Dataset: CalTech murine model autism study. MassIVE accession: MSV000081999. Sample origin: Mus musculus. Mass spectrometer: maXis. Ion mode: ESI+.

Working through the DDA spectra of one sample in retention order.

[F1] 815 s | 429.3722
{429.3725, 1000} (C29H49O2+ precursor);{427.3048, 76};{233.1543, 41} (C15H21O2+);{219.1384, 39} (C14H19O2+);{205.1219, 67} (C13H17O2+);{191.1077, 62};{177.0897, 47};{175.1125, 35} (C12H15O+);{166.0940, 39};{165.0907, 574} (C10H13O2+);{164.0839, 53};{163.1110, 44} (C11H15O+);{137.0964, 36} (C9H13O+);{85.0998, 27}
ID: The ion is C29H49O2+. (p = 0.99)

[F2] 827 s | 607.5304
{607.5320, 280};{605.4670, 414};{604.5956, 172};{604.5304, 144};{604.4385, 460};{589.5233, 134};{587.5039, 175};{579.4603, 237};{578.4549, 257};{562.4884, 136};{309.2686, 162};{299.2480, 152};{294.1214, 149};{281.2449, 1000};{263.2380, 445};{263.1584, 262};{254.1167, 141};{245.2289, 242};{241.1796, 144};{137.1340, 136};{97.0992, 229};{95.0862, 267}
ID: No annotation.

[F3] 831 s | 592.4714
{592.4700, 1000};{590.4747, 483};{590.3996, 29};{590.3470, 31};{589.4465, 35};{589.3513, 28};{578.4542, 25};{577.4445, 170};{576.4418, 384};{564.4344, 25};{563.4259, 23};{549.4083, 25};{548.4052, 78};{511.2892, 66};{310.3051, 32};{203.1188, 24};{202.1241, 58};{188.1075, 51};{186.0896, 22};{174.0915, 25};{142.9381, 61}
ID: Unassigned.

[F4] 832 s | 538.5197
{522.5140, 42};{521.5110, 181};{520.5086, 702} (C34H66NO2+);{502.4962, 67} (C34H64NO+);{282.2793, 239} (C18H36NO+);{265.2715, 231};{264.2682, 1000} (C18H34N+);{252.2687, 106} (C17H34N+)
ID: Fragments are those of a ceramide. Mass fits Cer 18:1;O2/16:0, C34H67NO3, as [M+H]+. Double-bond positions are not determined.

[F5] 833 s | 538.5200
{522.5123, 48};{521.5135, 266};{520.5089, 1000} (C34H66NO2+);{502.4984, 105} (C34H64NO+);{282.2809, 153};{265.2714, 194};{264.2686, 881} (C18H34N+);{252.2702, 109}
ID: Head-group and chain ions give ceramide: Cer 18:1;O2/16:0, C34H67NO3, [M+H]+.

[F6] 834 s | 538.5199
{522.5148, 74};{521.5138, 252};{520.5099, 1000} (C34H66NO2+);{502.4966, 86} (C34H64NO+);{282.2798, 195} (C18H36NO+);{265.2722, 182};{264.2682, 952} (C18H34N+);{252.2689, 137} (C17H34N+)
ID: Lipid: Cer 18:1;O2/16:0 (C34H67NO3, [M+H]+).

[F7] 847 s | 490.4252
{490.4247, 73} (C31H56NO3+ precursor);{487.3574, 55};{475.4243, 124};{474.3948, 207} (C30H52NO3+);{473.3983, 1000} (C31H53O3+);{471.3262, 42};{263.0876, 44};{244.1422, 48};{232.1348, 54};{208.1059, 52};{207.1012, 726} (C12H15O3+);{197.0784, 45};{191.1139, 46};{166.0950, 52};{165.0915, 203} (C10H13O2+);{149.0958, 62} (C10H13O+);{147.0800, 58} (C10H11O+);{103.9214, 56}
ID: The ion is C31H56NO3+. Likely class: Prenol lipids. (p = 1.00)

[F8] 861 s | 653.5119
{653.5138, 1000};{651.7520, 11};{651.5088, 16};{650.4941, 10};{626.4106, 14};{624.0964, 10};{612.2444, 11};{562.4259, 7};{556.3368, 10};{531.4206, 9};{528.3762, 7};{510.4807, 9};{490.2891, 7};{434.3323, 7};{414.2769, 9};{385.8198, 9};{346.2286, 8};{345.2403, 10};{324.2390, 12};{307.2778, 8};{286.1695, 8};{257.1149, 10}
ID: Unknown.

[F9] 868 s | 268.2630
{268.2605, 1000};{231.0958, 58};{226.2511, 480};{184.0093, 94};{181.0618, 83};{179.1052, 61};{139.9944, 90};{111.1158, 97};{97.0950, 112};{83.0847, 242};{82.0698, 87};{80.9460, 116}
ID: No annotation.

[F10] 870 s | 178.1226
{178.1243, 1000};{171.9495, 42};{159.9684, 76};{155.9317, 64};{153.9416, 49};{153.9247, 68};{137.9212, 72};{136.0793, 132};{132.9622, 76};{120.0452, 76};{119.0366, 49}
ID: Unassigned.

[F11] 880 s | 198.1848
{198.1851, 1000} (C12H24NO+ precursor);{158.0775, 28};{157.1753, 63};{156.1756, 157} (C10H22N+);{148.9756, 49};{139.1488, 53} (C10H19+);{139.1101, 32};{126.1034, 24};{97.1006, 58} (C7H13+);{83.0856, 120} (C6H11+)
ID: The ion is C12H24NO+. (p = 1.00)
